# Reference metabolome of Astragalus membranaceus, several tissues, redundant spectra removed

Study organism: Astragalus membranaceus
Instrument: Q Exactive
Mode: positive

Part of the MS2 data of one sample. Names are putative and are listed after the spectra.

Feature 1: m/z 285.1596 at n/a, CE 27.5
225.1148:100[C15H15NO+•] 285.1596:86[C17H21N2O2+ precursor] 242.1413:73[C15H18N2O+•] 227.1179:61[C14H15N2O+] 257.1647:55[C16H21N2O+] 240.1381:49[C16H18NO+] 213.1023:21[C13H13N2O+] 210.0916:16[C14H12NO+] 270.1365:13[C16H18N2O2+•] 209.1204:9
Feature 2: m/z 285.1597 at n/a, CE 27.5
255.1127:100[C15H15N2O2+] 285.1596:60[C17H21N2O2+ precursor] 227.1179:29[C14H15N2O+] 225.1384:6[C15H17N2+] 81.0706:4[C6H9+] 147.1168:3 257.1643:3 270.1366:2 210.1147:2 105.0713:2
Feature 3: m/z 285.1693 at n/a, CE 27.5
285.1692:100[C15H25O5+ precursor] 81.0706:100[C6H9+] 147.1169:91[C11H15+] 123.1170:47[C9H15+] 105.0703:44[C8H9+] 165.1275:39[C11H17O+] 119.0859:36[C9H11+] 67.0551:32[C5H7+] 95.0861:28[C7H11+] 57.0345:28[C3H5O+]
Feature 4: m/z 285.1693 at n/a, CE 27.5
285.1696:100[C15H25O5+ precursor] 147.1168:89[C11H15+] 81.0706:83[C6H9+] 105.0704:35[C8H9+] 165.1275:35[C11H17O+] 123.1169:32[C9H15+] 119.0858:26[C9H11+] 67.0551:24[C5H7+] 95.0860:23[C7H11+] 69.0706:20[C5H9+]
Feature 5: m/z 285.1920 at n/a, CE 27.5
285.1919:100[C13H25N4O3+ precursor] 184.1445:50[C9H18N3O+] 96.0562:34[C4H6N3+] 126.1280:14[C8H16N+] 69.0456:12[C3H5N2+] 116.0823:11[C4H10N3O+] 56.0504:9[C3H6N+] 268.1653:9[C13H22N3O3+] 166.1338:9[C9H16N3+] 72.0452:8[C3H6NO+]
Feature 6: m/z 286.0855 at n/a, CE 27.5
101.0173:100[C3H5N2S+] 244.0750:81[C9H14N3O3S+] 286.0854:51[C11H16N3O4S+ precursor] 116.0710:48[C5H10NO2+] 70.0660:27[C4H8N+] 173.0922:22[C7H13N2O3+] 86.0971:12[C5H12N+] 147.0222:9[C4H7N2O2S+] 198.0696:7[C8H12N3OS+] 143.0275:5[C5H7N2OS+]
Feature 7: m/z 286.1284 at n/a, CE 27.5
106.0655:100[C7H8N+] 118.0654:8[C8H8N+] 85.0290:3 116.0707:3 124.0756:2 203.0001:2 148.0756:2 173.0926:2 70.0659:2 86.0970:2
Feature 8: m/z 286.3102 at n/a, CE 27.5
286.3103:100[C18H40NO+ precursor] 230.2477:79[C14H32NO+] 212.2373:14[C14H30N+] 62.0610:8[C2H8NO+] 57.0708:7[C4H9+] 71.0862:4[C5H11+] 85.1018:1 58.0655:1 228.2316:1
Feature 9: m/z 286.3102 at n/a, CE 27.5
286.3104:100[C18H40NO+ precursor] 230.2478:74[C14H32NO+] 212.2373:14[C14H30N+] 57.0708:7[C4H9+] 62.0610:7[C2H8NO+] 71.0862:4[C5H11+] 58.0659:1 85.1018:1
Feature 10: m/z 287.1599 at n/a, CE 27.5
287.1604:100[C13H23N2O5+ precursor] 206.1176:64[C12H16NO2+] 224.1283:34[C12H18NO3+] 180.1382:26[C11H18NO+] 137.0962:22[C9H13O+] 109.1015:18[C8H13+] 172.1332:16[C9H18NO2+] 241.1546:14[C12H21N2O3+] 87.0559:13[C3H7N2O+] 164.1075:12[C10H14NO+]
Feature 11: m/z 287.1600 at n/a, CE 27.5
287.1600:100[C13H23N2O5+ precursor] 206.1176:62[C12H16NO2+] 224.1279:33[C12H18NO3+] 180.1381:27[C11H18NO+] 137.0961:21[C9H13O+] 109.1015:18[C8H13+] 154.1225:16[C9H16NO+] 172.1333:13[C9H18NO2+] 241.1548:13[C12H21N2O3+] 182.1176:12[C10H16NO2+]
Feature 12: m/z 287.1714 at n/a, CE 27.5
287.1712:100[C12H23N4O4+ precursor] 60.0565:70 195.1606:26[C10H19N4+] 158.1289:21[C7H16N3O+] 182.1540:19[C11H20NO+] 211.1558:8[C10H19N4O+] 74.0608:7[C3H8NO+] 225.1713:7[C11H21N4O+] 245.1493:7[C11H21N2O4+] 99.0808:7[C6H11O+]

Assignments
1 (285.1596): C17H21N2O2+; most likely C17H20N2O2 as [M+H]+. No structure assigned.
2 (285.1597): C17H21N2O2+; most likely C17H20N2O2 as [M+H]+. No structure assigned. Estimated probability 0.92.
3 (285.1693): Composition C15H25O5+; not identified further. Estimated probability 0.99.
4 (285.1693): Composition C15H25O5+; not identified further. Estimated probability 0.99.
5 (285.1920): C13H25N4O3+; most likely C13H24N4O3 as [M+H]+. No structure assigned. Estimated probability 0.84.
6 (286.0855): C11H16N3O4S+; most likely C11H15N3O4S as [M+H]+. No structure assigned. Estimated probability 0.81.
7 (286.1284): C13H20NO6+; most likely C13H19NO6 as [M+H]+. No structure assigned.
Ranked candidates for C13H19NO6 [M+H]+: Nc1ccccc1COC1OC(CO)C(O)C(O)C1O, p=24%; OCc1ccccc1NC1OC(CO)C(O)C(O)C1O (in silico), p=9%; other, p=67%
8 (286.3102): Composition C18H40NO+; not identified further.
9 (286.3102): Composition C18H40NO+; not identified further.
10 (287.1599): C13H23N2O5+; most likely C13H22N2O5 as [M+H]+. No structure assigned.
11 (287.1600): C13H23N2O5+; most likely C13H22N2O5 as [M+H]+. No structure assigned.
12 (287.1714): C12H23N4O4+; most likely C12H22N4O4 as [M+H]+. No structure assigned. Class: Carboxylic acids and derivatives. Estimated probability 0.83.
